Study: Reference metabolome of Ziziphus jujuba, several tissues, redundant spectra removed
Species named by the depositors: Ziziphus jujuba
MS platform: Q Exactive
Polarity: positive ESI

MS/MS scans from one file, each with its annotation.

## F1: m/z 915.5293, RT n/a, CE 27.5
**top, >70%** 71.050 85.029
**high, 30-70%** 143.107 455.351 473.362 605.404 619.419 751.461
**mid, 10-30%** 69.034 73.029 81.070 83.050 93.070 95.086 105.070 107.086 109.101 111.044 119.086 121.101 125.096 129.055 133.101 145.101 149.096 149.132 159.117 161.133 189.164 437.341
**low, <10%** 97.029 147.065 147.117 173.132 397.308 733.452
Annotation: C47H79O17+; most likely C47H78O17 as [M+H]+. No structure assigned.
Peaks:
  69.034 C4H5O+
  71.050 C4H7O+
  73.029 C3H5O2+
  81.070 C6H9+
  83.050 C5H7O+
  85.029 C4H5O2+
  93.070 C7H9+
  95.086 C7H11+
  97.029 C5H5O2+
  105.070 C8H9+
  107.086 C8H11+
  109.101 C8H13+
  111.044 C6H7O2+
  119.086 C9H11+
  121.101 C9H13+
  125.096 C8H13O+
  129.055 C6H9O3+
  133.101 C10H13+
  143.107 C8H15O2+
  145.101 C11H13+
  147.065 C6H11O4+
  147.117 C11H15+
  149.096 C10H13O+
  149.132 C11H17+
  159.117 C12H15+
  161.133 C12H17+
  173.132 C13H17+
  189.164 C14H21+
  437.341 C30H45O2+
  455.351 C30H47O3+
  473.362 C30H49O4+
  605.404 C35H57O8+
  619.419 C36H59O8+
  733.452 C41H65O11+
  751.461 C41H67O12+

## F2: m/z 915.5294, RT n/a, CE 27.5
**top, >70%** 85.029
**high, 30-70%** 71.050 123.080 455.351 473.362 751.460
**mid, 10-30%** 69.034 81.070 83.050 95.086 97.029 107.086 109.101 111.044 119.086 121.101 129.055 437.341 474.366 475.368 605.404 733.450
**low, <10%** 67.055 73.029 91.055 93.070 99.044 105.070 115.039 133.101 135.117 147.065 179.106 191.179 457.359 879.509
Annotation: C47H79O17+; most likely C47H78O17 as [M+H]+. No structure assigned.
Peaks:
  67.055 C5H7+
  69.034 C4H5O+
  71.050 C4H7O+
  73.029 C3H5O2+
  81.070 C6H9+
  83.050 C5H7O+
  85.029 C4H5O2+
  91.055 C7H7+
  93.070 C7H9+
  95.086 C7H11+
  97.029 C5H5O2+
  99.044 C5H7O2+
  105.070 C8H9+
  107.086 C8H11+
  109.101 C8H13+
  111.044 C6H7O2+
  115.039 C5H7O3+
  119.086 C9H11+
  121.101 C9H13+
  123.080 C8H11O+
  129.055 C6H9O3+
  133.101 C10H13+
  135.117 C10H15+
  147.065 C6H11O4+
  179.106 C11H15O2+
  191.179 C14H23+
  437.341 C30H45O2+
  473.362 C30H49O4+
  605.404 C35H57O8+
  879.509 C47H75O15+ (2 H2O lost)

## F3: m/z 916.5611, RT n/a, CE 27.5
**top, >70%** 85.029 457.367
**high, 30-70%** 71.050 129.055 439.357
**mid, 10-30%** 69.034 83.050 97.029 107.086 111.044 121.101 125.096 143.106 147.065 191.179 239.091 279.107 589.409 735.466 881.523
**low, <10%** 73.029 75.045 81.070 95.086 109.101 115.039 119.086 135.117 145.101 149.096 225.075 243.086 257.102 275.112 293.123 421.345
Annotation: C47H82NO16+; most likely C47H78O16 as [M+NH4]+. No structure assigned.
Peaks:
  69.034 C4H5O+
  71.050 C4H7O+
  73.029 C3H5O2+
  75.045 C3H7O2+
  81.070 C6H9+
  83.050 C5H7O+
  85.029 C4H5O2+
  95.086 C7H11+
  97.029 C5H5O2+
  107.086 C8H11+
  109.101 C8H13+
  111.044 C6H7O2+
  115.039 C5H7O3+
  119.086 C9H11+
  121.101 C9H13+
  125.096 C8H13O+
  129.055 C6H9O3+
  135.117 C10H15+
  143.106 C8H15O2+
  145.101 C11H13+
  147.065 C6H11O4+
  149.096 C10H13O+
  191.179 C14H23+
  225.075 C11H13O5+
  239.091 C12H15O5+
  243.086 C11H15O6+
  257.102 C12H17O6+
  279.107 C11H19O8+
  293.123 C12H21O8+
  439.357 C30H47O2+
  457.367 C30H49O3+
  589.409 C35H57O7+
  735.466 C41H67O11+

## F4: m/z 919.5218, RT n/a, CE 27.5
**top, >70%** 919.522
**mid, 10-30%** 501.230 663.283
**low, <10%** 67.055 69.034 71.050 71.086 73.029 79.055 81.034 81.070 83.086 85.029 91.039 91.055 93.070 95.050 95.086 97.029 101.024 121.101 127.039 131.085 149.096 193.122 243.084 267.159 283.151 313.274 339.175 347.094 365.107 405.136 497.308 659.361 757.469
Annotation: C44H80NaO18+; most likely C44H80O18 as [M+Na]+. No structure assigned. Class: Saccharolipids.
Peaks:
  67.055 C5H7+
  69.034 C4H5O+
  71.050 C4H7O+
  71.086 C5H11+
  73.029 C3H5O2+
  79.055 C6H7+
  81.034 C5H5O+
  81.070 C6H9+
  83.086 C6H11+
  85.029 C4H5O2+
  91.039 C3H7O3+
  91.055 C7H7+
  93.070 C7H9+
  95.050 C6H7O+
  95.086 C7H11+
  97.029 C5H5O2+
  101.024 C4H5O3+
  121.101 C9H13+
  127.039 C6H7O3+
  131.085 C10H11+
  149.096 C10H13O+
  193.122 C12H17O2+
  243.084 C9H16NaO6+
  267.159 C15H23O4+
  283.151 C13H24NaO5+
  313.274 C19H37O3+
  339.175 C25H23O+
  347.094 C12H20NaO10+
  365.107 C12H22NaO11+
  405.136 C15H26NaO11+
  497.308 C25H46NaO8+
  501.230 C22H38NaO11+
  659.361 C31H56NaO13+
  663.283 C28H48NaO16+
  919.522 C44H80NaO18+ precursor

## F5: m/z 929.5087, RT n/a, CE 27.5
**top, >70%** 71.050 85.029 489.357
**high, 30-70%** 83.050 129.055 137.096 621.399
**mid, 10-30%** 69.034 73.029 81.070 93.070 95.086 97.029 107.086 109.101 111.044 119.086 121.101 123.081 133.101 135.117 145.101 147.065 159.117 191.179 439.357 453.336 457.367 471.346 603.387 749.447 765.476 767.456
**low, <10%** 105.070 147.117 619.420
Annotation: C47H77O18+; most likely C47H76O18 as [M+H]+. No structure assigned.
Peaks:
  69.034 C4H5O+
  71.050 C4H7O+
  73.029 C3H5O2+
  81.070 C6H9+
  83.050 C5H7O+
  85.029 C4H5O2+
  93.070 C7H9+
  95.086 C7H11+
  97.029 C5H5O2+
  105.070 C8H9+
  107.086 C8H11+
  109.101 C8H13+
  111.044 C6H7O2+
  119.086 C9H11+
  121.101 C9H13+
  123.081 C8H11O+
  129.055 C6H9O3+
  133.101 C10H13+
  135.117 C10H15+
  137.096 C9H13O+
  145.101 C11H13+
  147.065 C6H11O4+
  147.117 C11H15+
  159.117 C12H15+
  191.179 C14H23+
  439.357 C30H47O2+
  453.336 C30H45O3+
  457.367 C30H49O3+
  471.346 C30H47O4+
  489.357 C30H49O5+
  619.420 C36H59O8+
  621.399 C35H57O9+
  749.447 C41H65O12+
Candidates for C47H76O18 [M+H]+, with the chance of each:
  0.05 CC(OC1OC(CO)C(O)C(O)C1O)C(C)C1CC2(C=C3C(O)CC4C5(C)CCC(OC6OCC(O)C(O)C6OC6OC(C)C(O)C(O)C6O)C(C)(C)C5CCC4(C)C3(C)CC2)C(=O)O1
  0.05 C=C(C)C(O)C1CC(C)(O)C2C3CCC4C5(C)CCC(OC6OCC(O)C(OC7OC(CO)C(O)C(O)C7O)C6OC6OC(C)C(O)C(O)C6O)C(C)(C)C5CCC4(C)C34COC2(C4)O1
  0.90 other

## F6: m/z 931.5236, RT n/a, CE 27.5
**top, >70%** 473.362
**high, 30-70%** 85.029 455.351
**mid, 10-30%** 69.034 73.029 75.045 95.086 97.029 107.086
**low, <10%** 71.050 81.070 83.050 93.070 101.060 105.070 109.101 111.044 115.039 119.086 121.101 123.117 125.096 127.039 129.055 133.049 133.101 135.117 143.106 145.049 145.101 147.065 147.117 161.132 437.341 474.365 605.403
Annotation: C47H79O18+; most likely C47H78O18 as [M+H]+. No structure assigned.
Peaks:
  69.034 C4H5O+
  71.050 C4H7O+
  73.029 C3H5O2+
  75.045 C3H7O2+
  81.070 C6H9+
  83.050 C5H7O+
  85.029 C4H5O2+
  93.070 C7H9+
  95.086 C7H11+
  97.029 C5H5O2+
  101.060 C5H9O2+
  105.070 C8H9+
  107.086 C8H11+
  109.101 C8H13+
  111.044 C6H7O2+
  115.039 C5H7O3+
  119.086 C9H11+
  121.101 C9H13+
  123.117 C9H15+
  125.096 C8H13O+
  127.039 C6H7O3+
  129.055 C6H9O3+
  133.049 C5H9O4+
  133.101 C10H13+
  135.117 C10H15+
  143.106 C8H15O2+
  145.049 C6H9O4+
  145.101 C11H13+
  147.065 C6H11O4+
  147.117 C11H15+
  161.132 C12H17+
  437.341 C30H45O2+
  455.351 C30H47O3+
  473.362 C30H49O4+

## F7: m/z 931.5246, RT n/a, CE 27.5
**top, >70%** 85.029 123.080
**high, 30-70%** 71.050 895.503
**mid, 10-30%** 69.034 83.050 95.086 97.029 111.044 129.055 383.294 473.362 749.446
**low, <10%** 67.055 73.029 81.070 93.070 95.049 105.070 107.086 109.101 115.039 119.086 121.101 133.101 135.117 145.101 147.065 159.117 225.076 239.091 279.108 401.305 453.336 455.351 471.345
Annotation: C47H79O18+; most likely C47H78O18 as [M+H]+. No structure assigned.
Peaks:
  67.055 C5H7+
  69.034 C4H5O+
  71.050 C4H7O+
  73.029 C3H5O2+
  81.070 C6H9+
  83.050 C5H7O+
  85.029 C4H5O2+
  93.070 C7H9+
  95.049 C6H7O+
  95.086 C7H11+
  97.029 C5H5O2+
  105.070 C8H9+
  107.086 C8H11+
  109.101 C8H13+
  111.044 C6H7O2+
  115.039 C5H7O3+
  119.086 C9H11+
  121.101 C9H13+
  123.080 C8H11O+
  129.055 C6H9O3+
  133.101 C10H13+
  135.117 C10H15+
  145.101 C11H13+
  147.065 C6H11O4+
  159.117 C12H15+
  225.076 C11H13O5+
  239.091 C12H15O5+
  279.108 C11H19O8+
  383.294 C26H39O2+
  401.305 C26H41O3+
  453.336 C30H45O3+
  455.351 C30H47O3+
  473.362 C30H49O4+
  749.446 C41H65O12+

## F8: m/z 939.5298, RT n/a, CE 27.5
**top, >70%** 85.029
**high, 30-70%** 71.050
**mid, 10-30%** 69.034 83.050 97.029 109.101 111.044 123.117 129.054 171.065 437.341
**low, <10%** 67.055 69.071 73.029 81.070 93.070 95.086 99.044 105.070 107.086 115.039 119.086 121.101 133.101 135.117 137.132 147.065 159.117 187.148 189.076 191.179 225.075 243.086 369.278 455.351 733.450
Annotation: C49H79O17+; most likely C49H78O17 as [M+H]+. No structure assigned.
Peaks:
  67.055 C5H7+
  69.034 C4H5O+
  69.071 C5H9+
  71.050 C4H7O+
  73.029 C3H5O2+
  81.070 C6H9+
  83.050 C5H7O+
  85.029 C4H5O2+
  93.070 C7H9+
  95.086 C7H11+
  97.029 C5H5O2+
  99.044 C5H7O2+
  105.070 C8H9+
  107.086 C8H11+
  109.101 C8H13+
  111.044 C6H7O2+
  115.039 C5H7O3+
  119.086 C9H11+
  121.101 C9H13+
  123.117 C9H15+
  129.054 C6H9O3+
  133.101 C10H13+
  135.117 C10H15+
  137.132 C10H17+
  147.065 C6H11O4+
  159.117 C12H15+
  171.065 C8H11O4+
  187.148 C14H19+
  189.076 C8H13O5+
  191.179 C14H23+
  225.075 C11H13O5+
  243.086 C11H15O6+
  369.278 C25H37O2+
  437.341 C30H45O2+
  455.351 C30H47O3+

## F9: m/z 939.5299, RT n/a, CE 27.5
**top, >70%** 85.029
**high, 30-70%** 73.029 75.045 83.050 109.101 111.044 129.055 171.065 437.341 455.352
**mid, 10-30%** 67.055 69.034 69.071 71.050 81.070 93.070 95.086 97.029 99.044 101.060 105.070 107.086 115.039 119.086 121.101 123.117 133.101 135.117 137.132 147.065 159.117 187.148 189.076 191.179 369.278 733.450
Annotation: C49H79O17+; most likely C49H78O17 as [M+H]+. No structure assigned.
Peaks:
  67.055 C5H7+
  69.034 C4H5O+
  69.071 C5H9+
  71.050 C4H7O+
  73.029 C3H5O2+
  75.045 C3H7O2+
  81.070 C6H9+
  83.050 C5H7O+
  85.029 C4H5O2+
  93.070 C7H9+
  95.086 C7H11+
  97.029 C5H5O2+
  99.044 C5H7O2+
  101.060 C5H9O2+
  105.070 C8H9+
  107.086 C8H11+
  109.101 C8H13+
  111.044 C6H7O2+
  115.039 C5H7O3+
  119.086 C9H11+
  121.101 C9H13+
  123.117 C9H15+
  129.055 C6H9O3+
  133.101 C10H13+
  135.117 C10H15+
  137.132 C10H17+
  147.065 C6H11O4+
  159.117 C12H15+
  171.065 C8H11O4+
  187.148 C14H19+
  189.076 C8H13O5+
  191.179 C14H23+
  369.278 C25H37O2+
  437.341 C30H45O2+
  455.352 C30H47O3+

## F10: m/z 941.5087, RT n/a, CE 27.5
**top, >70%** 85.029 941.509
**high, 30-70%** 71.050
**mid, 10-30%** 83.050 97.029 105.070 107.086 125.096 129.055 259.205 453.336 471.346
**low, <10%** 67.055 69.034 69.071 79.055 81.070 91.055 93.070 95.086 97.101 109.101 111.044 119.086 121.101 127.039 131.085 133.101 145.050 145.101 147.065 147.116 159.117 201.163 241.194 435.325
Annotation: C48H77O18+; most likely C48H76O18 as [M+H]+. No structure assigned.
Peaks:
  67.055 C5H7+
  69.034 C4H5O+
  69.071 C5H9+
  71.050 C4H7O+
  79.055 C6H7+
  81.070 C6H9+
  83.050 C5H7O+
  85.029 C4H5O2+
  91.055 C7H7+
  93.070 C7H9+
  95.086 C7H11+
  97.029 C5H5O2+
  97.101 C7H13+
  105.070 C8H9+
  107.086 C8H11+
  109.101 C8H13+
  111.044 C6H7O2+
  119.086 C9H11+
  121.101 C9H13+
  125.096 C8H13O+
  127.039 C6H7O3+
  129.055 C6H9O3+
  131.085 C10H11+
  133.101 C10H13+
  145.050 C6H9O4+
  145.101 C11H13+
  147.065 C6H11O4+
  147.116 C11H15+
  159.117 C12H15+
  201.163 C15H21+
  241.194 C18H25+
  259.205 C18H27O+
  435.325 C30H43O2+
  453.336 C30H45O3+
  471.346 C30H47O4+
  941.509 C48H77O18+ precursor

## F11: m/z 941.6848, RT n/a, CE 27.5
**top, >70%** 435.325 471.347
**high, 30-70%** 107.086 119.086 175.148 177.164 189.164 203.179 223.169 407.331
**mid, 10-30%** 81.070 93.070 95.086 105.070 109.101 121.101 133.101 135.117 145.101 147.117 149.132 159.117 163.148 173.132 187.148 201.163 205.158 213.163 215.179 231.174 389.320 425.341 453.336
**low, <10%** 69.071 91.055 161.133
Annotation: Composition C60H93O8+; not identified further.
Peaks:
  69.071 C5H9+
  81.070 C6H9+
  91.055 C7H7+
  93.070 C7H9+
  95.086 C7H11+
  105.070 C8H9+
  107.086 C8H11+
  109.101 C8H13+
  119.086 C9H11+
  121.101 C9H13+
  133.101 C10H13+
  135.117 C10H15+
  145.101 C11H13+
  147.117 C11H15+
  149.132 C11H17+
  159.117 C12H15+
  161.133 C12H17+
  163.148 C12H19+
  173.132 C13H17+
  175.148 C13H19+
  177.164 C13H21+
  187.148 C14H19+
  189.164 C14H21+
  201.163 C15H21+
  203.179 C15H23+
  205.158 C14H21O+
  213.163 C16H21+
  215.179 C16H23+
  223.169 C14H23O2+
  231.174 C16H23O+
  389.320 C29H41+
  407.331 C29H43O+
  435.325 C30H43O2+
  453.336 C30H45O3+
  471.347 C30H47O4+

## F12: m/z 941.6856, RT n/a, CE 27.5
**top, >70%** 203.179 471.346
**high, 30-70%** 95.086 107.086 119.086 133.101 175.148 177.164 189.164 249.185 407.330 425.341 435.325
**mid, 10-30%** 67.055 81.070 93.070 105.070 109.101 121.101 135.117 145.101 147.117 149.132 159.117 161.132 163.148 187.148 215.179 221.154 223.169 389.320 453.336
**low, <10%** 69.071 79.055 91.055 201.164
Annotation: Composition C60H93O8+; not identified further.
Peaks:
  67.055 C5H7+
  69.071 C5H9+
  79.055 C6H7+
  81.070 C6H9+
  91.055 C7H7+
  93.070 C7H9+
  95.086 C7H11+
  105.070 C8H9+
  107.086 C8H11+
  109.101 C8H13+
  119.086 C9H11+
  121.101 C9H13+
  133.101 C10H13+
  135.117 C10H15+
  145.101 C11H13+
  147.117 C11H15+
  149.132 C11H17+
  159.117 C12H15+
  161.132 C12H17+
  163.148 C12H19+
  175.148 C13H19+
  177.164 C13H21+
  187.148 C14H19+
  189.164 C14H21+
  201.164 C15H21+
  203.179 C15H23+
  215.179 C16H23+
  221.154 C14H21O2+
  223.169 C14H23O2+
  249.185 C16H25O2+
  389.320 C29H41+
  407.330 C29H43O+
  425.341 C29H45O2+
  435.325 C30H43O2+
  453.336 C30H45O3+
  471.346 C30H47O4+

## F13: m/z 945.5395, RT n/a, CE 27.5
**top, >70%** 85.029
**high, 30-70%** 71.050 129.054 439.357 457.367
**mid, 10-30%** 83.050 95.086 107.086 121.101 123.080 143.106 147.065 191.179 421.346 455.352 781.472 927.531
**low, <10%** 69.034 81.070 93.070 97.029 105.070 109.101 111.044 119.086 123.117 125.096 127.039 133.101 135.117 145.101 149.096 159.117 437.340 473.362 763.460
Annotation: C48H81O18+; most likely C48H80O18 as [M+H]+. No structure assigned. Class: Prenol lipids.
Peaks:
  69.034 C4H5O+
  71.050 C4H7O+
  81.070 C6H9+
  83.050 C5H7O+
  85.029 C4H5O2+
  93.070 C7H9+
  95.086 C7H11+
  97.029 C5H5O2+
  105.070 C8H9+
  107.086 C8H11+
  109.101 C8H13+
  111.044 C6H7O2+
  119.086 C9H11+
  121.101 C9H13+
  123.080 C8H11O+
  123.117 C9H15+
  125.096 C8H13O+
  127.039 C6H7O3+
  129.054 C6H9O3+
  133.101 C10H13+
  135.117 C10H15+
  143.106 C8H15O2+
  145.101 C11H13+
  147.065 C6H11O4+
  149.096 C10H13O+
  159.117 C12H15+
  191.179 C14H23+
  421.346 C30H45O+
  439.357 C30H47O2+
  455.352 C30H47O3+
  457.367 C30H49O3+
  473.362 C30H49O4+
  781.472 C42H69O13+
  927.531 C48H79O17+ (H2O lost)

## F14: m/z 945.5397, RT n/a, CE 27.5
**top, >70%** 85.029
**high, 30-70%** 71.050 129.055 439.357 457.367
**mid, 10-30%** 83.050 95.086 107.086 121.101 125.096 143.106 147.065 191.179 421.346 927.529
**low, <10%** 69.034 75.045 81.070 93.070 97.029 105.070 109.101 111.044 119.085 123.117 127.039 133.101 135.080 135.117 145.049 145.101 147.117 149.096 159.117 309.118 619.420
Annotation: C48H81O18+; most likely C48H80O18 as [M+H]+. No structure assigned. Class: Prenol lipids.
Peaks:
  69.034 C4H5O+
  71.050 C4H7O+
  75.045 C3H7O2+
  81.070 C6H9+
  83.050 C5H7O+
  85.029 C4H5O2+
  93.070 C7H9+
  95.086 C7H11+
  97.029 C5H5O2+
  105.070 C8H9+
  107.086 C8H11+
  109.101 C8H13+
  111.044 C6H7O2+
  119.085 C9H11+
  121.101 C9H13+
  123.117 C9H15+
  125.096 C8H13O+
  127.039 C6H7O3+
  129.055 C6H9O3+
  133.101 C10H13+
  135.080 C9H11O+
  135.117 C10H15+
  143.106 C8H15O2+
  145.049 C6H9O4+
  145.101 C11H13+
  147.065 C6H11O4+
  147.117 C11H15+
  149.096 C10H13O+
  159.117 C12H15+
  191.179 C14H23+
  309.118 C12H21O9+
  421.346 C30H45O+
  439.357 C30H47O2+
  457.367 C30H49O3+
  619.420 C36H59O8+
  927.529 C48H79O17+ (H2O lost)

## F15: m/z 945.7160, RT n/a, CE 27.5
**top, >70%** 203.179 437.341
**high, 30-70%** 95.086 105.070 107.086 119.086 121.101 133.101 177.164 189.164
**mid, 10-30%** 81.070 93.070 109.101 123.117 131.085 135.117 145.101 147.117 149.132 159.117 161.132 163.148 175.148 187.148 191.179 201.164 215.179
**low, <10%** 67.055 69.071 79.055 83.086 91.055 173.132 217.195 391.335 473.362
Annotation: Composition C60H97O8+; not identified further. Class: Prenol lipids.
Peaks:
  67.055 C5H7+
  69.071 C5H9+
  79.055 C6H7+
  81.070 C6H9+
  83.086 C6H11+
  91.055 C7H7+
  93.070 C7H9+
  95.086 C7H11+
  105.070 C8H9+
  107.086 C8H11+
  109.101 C8H13+
  119.086 C9H11+
  121.101 C9H13+
  123.117 C9H15+
  131.085 C10H11+
  133.101 C10H13+
  135.117 C10H15+
  145.101 C11H13+
  147.117 C11H15+
  149.132 C11H17+
  159.117 C12H15+
  161.132 C12H17+
  163.148 C12H19+
  173.132 C13H17+
  175.148 C13H19+
  177.164 C13H21+
  187.148 C14H19+
  189.164 C14H21+
  191.179 C14H23+
  201.164 C15H21+
  203.179 C15H23+
  215.179 C16H23+
  217.195 C16H25+
  437.341 C30H45O2+
  473.362 C30H49O4+
Candidates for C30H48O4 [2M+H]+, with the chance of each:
  0.28 Hederagenin, CC1(C)CCC2(C(=O)O)CCC3(C)C(=CCC4C5(C)CCC(O)C(C)(CO)C5CCC43C)C2C1
  0.14 24-hydroxyursolic acid, CC1CCC2(C(=O)O)CCC3(C)C(=CCC4C5(C)CCC(O)C(C)(CO)C5CCC43C)C2C1C
  0.04 azukisapogenol, CC1(C(=O)O)CCC2(C)CCC3(C)C(=CCC4C5(C)CCC(O)C(C)(CO)C5CCC43C)C2C1
  0.54 other

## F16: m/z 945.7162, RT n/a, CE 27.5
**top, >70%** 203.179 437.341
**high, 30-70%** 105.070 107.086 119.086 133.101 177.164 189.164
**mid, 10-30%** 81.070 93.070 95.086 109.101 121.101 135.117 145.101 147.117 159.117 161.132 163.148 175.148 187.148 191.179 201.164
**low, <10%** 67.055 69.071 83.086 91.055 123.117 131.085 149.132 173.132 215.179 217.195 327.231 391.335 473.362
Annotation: Composition C60H97O8+; not identified further. Class: Prenol lipids.
Peaks:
  67.055 C5H7+
  69.071 C5H9+
  81.070 C6H9+
  83.086 C6H11+
  91.055 C7H7+
  93.070 C7H9+
  95.086 C7H11+
  105.070 C8H9+
  107.086 C8H11+
  109.101 C8H13+
  119.086 C9H11+
  121.101 C9H13+
  123.117 C9H15+
  131.085 C10H11+
  133.101 C10H13+
  135.117 C10H15+
  145.101 C11H13+
  147.117 C11H15+
  149.132 C11H17+
  159.117 C12H15+
  161.132 C12H17+
  163.148 C12H19+
  173.132 C13H17+
  175.148 C13H19+
  177.164 C13H21+
  187.148 C14H19+
  189.164 C14H21+
  191.179 C14H23+
  201.164 C15H21+
  203.179 C15H23+
  215.179 C16H23+
  217.195 C16H25+
  327.231 C22H31O2+
  391.335 C29H43+
  437.341 C30H45O2+
  473.362 C30H49O4+
Candidates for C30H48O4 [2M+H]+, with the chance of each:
  0.28 Hederagenin, CC1(C)CCC2(C(=O)O)CCC3(C)C(=CCC4C5(C)CCC(O)C(C)(CO)C5CCC43C)C2C1
  0.14 24-hydroxyursolic acid, CC1CCC2(C(=O)O)CCC3(C)C(=CCC4C5(C)CCC(O)C(C)(CO)C5CCC43C)C2C1C
  0.04 azukisapogenol, CC1(C(=O)O)CCC2(C)CCC3(C)C(=CCC4C5(C)CCC(O)C(C)(CO)C5CCC43C)C2C1
  0.54 other

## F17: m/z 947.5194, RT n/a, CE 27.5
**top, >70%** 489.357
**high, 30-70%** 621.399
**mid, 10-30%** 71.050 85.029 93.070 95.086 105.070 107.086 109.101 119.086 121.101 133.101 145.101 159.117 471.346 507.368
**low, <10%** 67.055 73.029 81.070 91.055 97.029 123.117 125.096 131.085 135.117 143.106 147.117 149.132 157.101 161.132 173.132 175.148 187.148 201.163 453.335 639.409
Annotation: C47H79O19+; most likely C47H78O19 as [M+H]+. No structure assigned.
Peaks:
  67.055 C5H7+
  71.050 C4H7O+
  73.029 C3H5O2+
  81.070 C6H9+
  85.029 C4H5O2+
  91.055 C7H7+
  93.070 C7H9+
  95.086 C7H11+
  97.029 C5H5O2+
  105.070 C8H9+
  107.086 C8H11+
  109.101 C8H13+
  119.086 C9H11+
  121.101 C9H13+
  123.117 C9H15+
  125.096 C8H13O+
  131.085 C10H11+
  133.101 C10H13+
  135.117 C10H15+
  143.106 C8H15O2+
  145.101 C11H13+
  147.117 C11H15+
  149.132 C11H17+
  157.101 C12H13+
  159.117 C12H15+
  161.132 C12H17+
  173.132 C13H17+
  175.148 C13H19+
  187.148 C14H19+
  201.163 C15H21+
  453.335 C30H45O3+
  471.346 C30H47O4+
  489.357 C30H49O5+
  507.368 C30H51O6+
  621.399 C35H57O9+
  639.409 C35H59O10+

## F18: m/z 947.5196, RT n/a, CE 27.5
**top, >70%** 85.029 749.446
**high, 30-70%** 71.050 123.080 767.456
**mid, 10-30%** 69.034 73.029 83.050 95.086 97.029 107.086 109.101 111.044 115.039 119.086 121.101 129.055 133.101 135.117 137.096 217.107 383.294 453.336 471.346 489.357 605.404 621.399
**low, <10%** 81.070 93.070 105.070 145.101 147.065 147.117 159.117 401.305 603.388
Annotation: C47H79O19+; most likely C47H78O19 as [M+H]+. No structure assigned.
Peaks:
  69.034 C4H5O+
  71.050 C4H7O+
  73.029 C3H5O2+
  81.070 C6H9+
  83.050 C5H7O+
  85.029 C4H5O2+
  93.070 C7H9+
  95.086 C7H11+
  97.029 C5H5O2+
  105.070 C8H9+
  107.086 C8H11+
  109.101 C8H13+
  111.044 C6H7O2+
  115.039 C5H7O3+
  119.086 C9H11+
  121.101 C9H13+
  123.080 C8H11O+
  129.055 C6H9O3+
  133.101 C10H13+
  135.117 C10H15+
  137.096 C9H13O+
  145.101 C11H13+
  147.065 C6H11O4+
  147.117 C11H15+
  159.117 C12H15+
  217.107 C10H17O5+
  383.294 C26H39O2+
  401.305 C26H41O3+
  453.336 C30H45O3+
  471.346 C30H47O4+
  489.357 C30H49O5+
  603.388 C35H55O8+
  621.399 C35H57O9+
  749.446 C41H65O12+
Candidates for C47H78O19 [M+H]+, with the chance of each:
  0.09 CC1OC(OC2C(OC3CCC45CC46CCC4(C)C(C7(C)CC(O)C(C(C)(C)OC8OC(CO)C(O)C(O)C8O)O7)C(O)CC4(C)C6CC(O)C5C3(C)C)OCC(O)C2O)C(O)C(O)C1O (in silico)
  0.04 CC1OC(OC2C(OC3CCC45CC46CCC4(C)C(C7(C)CC(O)C(C(C)(C)O)O7)C(O)CC4(C)C6CC(OC4OC(CO)C(O)C(O)C4O)C5C3(C)C)OCC(O)C2O)C(O)C(O)C1O (in silico)
  0.87 other
